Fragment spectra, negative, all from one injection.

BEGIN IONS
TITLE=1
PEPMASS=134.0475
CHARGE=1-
92.0258 7 C4H2N3-
107.0366 18 C4H3N4-
116.0598 4
128.0504 4
134.0479 100 precursor
END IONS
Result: Adenine, Nc1nc[nH]c2ncnc1-2; C5H5N5, [M-H]-. No standard was run. (p = 0.91). RT = 3043 s CE 37.
Possible structures for C5H5N5 [M-H]- (probability): 0.91 Adenine, Nc1nc[nH]c2ncnc1-2; 0.09 none of these

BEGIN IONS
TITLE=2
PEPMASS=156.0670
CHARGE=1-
51.0339 16
72.0456 100 C3H6NO-
86.0617 23 C4H8NO-
116.0724 23
129.9714 18
END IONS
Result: Ion formula C7H10NO3-; adduct and structure open. (p = 0.98). RT = 3471 s CE 37.

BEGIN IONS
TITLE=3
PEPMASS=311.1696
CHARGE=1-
72.0140 1
96.8669 1
170.0051 1
183.0127 40 C8H7O3S-
197.0284 1
311.1700 100 precursor
END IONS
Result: Likely formula C17H28O3S ([M-H]-, ion C17H27O3S-). (p = 0.97). RT = 2947 s CE 37.
Possible structures for C17H28O3S [M-H]- (probability): 0.13 4-undecan-3-ylbenzenesulfonic acid, CCCCCCCCC(CC)c1ccc(S(=O)(=O)O)cc1; 0.11 4-undecan-6-ylbenzenesulfonic acid, CCCCCC(CCCCC)c1ccc(S(=O)(=O)O)cc1; 0.07 C11-LAS, CCCCCCC(CCCC)c1ccc(S(=O)(=O)O)cc1; 0.07 4-undecan-2-ylbenzenesulfonic acid, CCCCCCCCCC(C)c1ccc(S(=O)(=O)O)cc1; 0.62 none of these

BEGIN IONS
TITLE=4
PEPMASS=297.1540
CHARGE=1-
119.0508 1
120.8706 1
183.0127 45 C8H7O3S-
184.0205 1
297.1541 100 precursor
END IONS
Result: Likely formula C16H26O3S ([M-H]-, ion C16H25O3S-). (p = 0.99). RT = 2952 s CE 37.
Possible structures for C16H26O3S [M-H]- (probability): 0.19 4-decan-3-ylbenzenesulfonic acid, CCCCCCCC(CC)c1ccc(S(=O)(=O)O)cc1; 0.07 4-decan-2-ylbenzenesulfonic acid, CCCCCCCCC(C)c1ccc(S(=O)(=O)O)cc1; 0.05 4-decylbenzenesulfonic acid, CCCCCCCCCCc1ccc(S(=O)(=O)O)cc1; 0.04 4-decan-5-ylbenzenesulfonic acid, CCCCCC(CCCC)c1ccc(S(=O)(=O)O)cc1; 0.04 C10-LAS, CCCCCCC(CCC)c1ccc(S(=O)(=O)O)cc1; 0.61 none of these

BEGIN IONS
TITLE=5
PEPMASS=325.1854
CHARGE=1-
119.0508 1
170.0050 1
183.0127 37 C8H7O3S-
197.0286 1
325.1858 100 precursor
END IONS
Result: Likely formula C18H30O3S ([M-H]-, ion C18H29O3S-). (p = 0.98). RT = 2944 s CE 37.
Possible structures for C18H30O3S [M-H]- (probability): 0.24 4-dodecan-6-ylbenzenesulfonic acid, CCCCCCC(CCCCC)c1ccc(S(=O)(=O)O)cc1; 0.13 4-dodecan-3-ylbenzenesulfonic acid, CCCCCCCCCC(CC)c1ccc(S(=O)(=O)O)cc1; 0.11 4-dodecan-5-ylbenzenesulfonic acid, CCCCCCCC(CCCC)c1ccc(S(=O)(=O)O)cc1; 0.05 Dodecylbenzenesulfonic acid, CCCCCCCCCCCCc1ccc(S(=O)(=O)O)cc1; 0.04 4-dodecan-4-ylbenzenesulfonic acid, CCCCCCCCC(CCC)c1ccc(S(=O)(=O)O)cc1; 0.43 none of these

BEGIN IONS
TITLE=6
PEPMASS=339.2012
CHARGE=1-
60.9524 1
71.0136 8 C3H3O2-
135.9355 1
163.1131 1
183.0126 38 C8H7O3S-
183.2275 1
339.2013 100 precursor
END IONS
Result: Tentative composition C19H31O3S-. (p = 0.57). RT = 2942 s CE 37.
Possible structures for C19H32O3S [M-H]- (probability): 0.11 4-tridecan-3-ylbenzenesulfonic acid, CCCCCCCCCCC(CC)c1ccc(S(=O)(=O)O)cc1; 0.89 none of these

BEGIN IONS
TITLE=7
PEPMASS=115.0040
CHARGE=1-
71.0143 100 C3H3O2-
71.0177 15
87.1170 16
94.9724 13
END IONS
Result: Ion formula C4H3O4-; adduct and structure open. (p = 1.00). RT = 2918 s CE 37.

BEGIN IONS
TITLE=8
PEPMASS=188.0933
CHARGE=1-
72.0457 100 C3H6NO-
81.8855 15
83.1100 15
103.9459 18
188.0933 17 precursor
END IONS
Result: Likely formula C8H15NO4 ([M-H]-, ion C8H14NO4-). (p = 0.92). RT = 3413 s CE 37.

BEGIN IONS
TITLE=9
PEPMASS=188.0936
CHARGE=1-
57.9759 13
59.0137 17 C2H3O2-
68.9237 16
72.0458 100 C3H6NO-
128.8286 14
END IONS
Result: Likely formula C8H15NO4 ([M-H]-, ion C8H14NO4-). (p = 0.90). RT = 3277 s CE 37.
Possible structures for C8H15NO4 [M-H]- (probability): 0.18 castanospermine, OC1CN2CCC(O)C2C(O)C1O; 0.82 none of these

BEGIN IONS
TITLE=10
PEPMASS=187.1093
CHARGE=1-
58.9953 17
59.0137 35 C2H3O2-
73.0234 27
74.0250 100 C2H4NO2-
101.0721 28 C4H9N2O-
116.0459 16
END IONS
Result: Likely formula C8H16N2O3 ([M-H]-, ion C8H15N2O3-). Likely class: Carboxylic acids and derivatives. (p = 0.95). RT = 3179 s CE 37.

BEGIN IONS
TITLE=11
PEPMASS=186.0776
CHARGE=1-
74.0250 100 C2H4NO2-
85.9392 17
124.9808 15
126.9052 23
END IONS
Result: Likely formula C8H13NO4 ([M-H]-, ion C8H12NO4-). (p = 0.91). RT = 3384 s CE 37.

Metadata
Sample origin: Mus musculus
Mass spectrometer: Thermo Q Exactive Plus Orbitrap
Genotype: wild type
Time: 60 min after glutamine
Treatment: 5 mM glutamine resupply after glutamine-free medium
Material: primary hepatocytes
This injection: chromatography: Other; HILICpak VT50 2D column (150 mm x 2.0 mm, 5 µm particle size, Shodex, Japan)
Title: GLS2KO vs WT mouse hepatocytes
Repository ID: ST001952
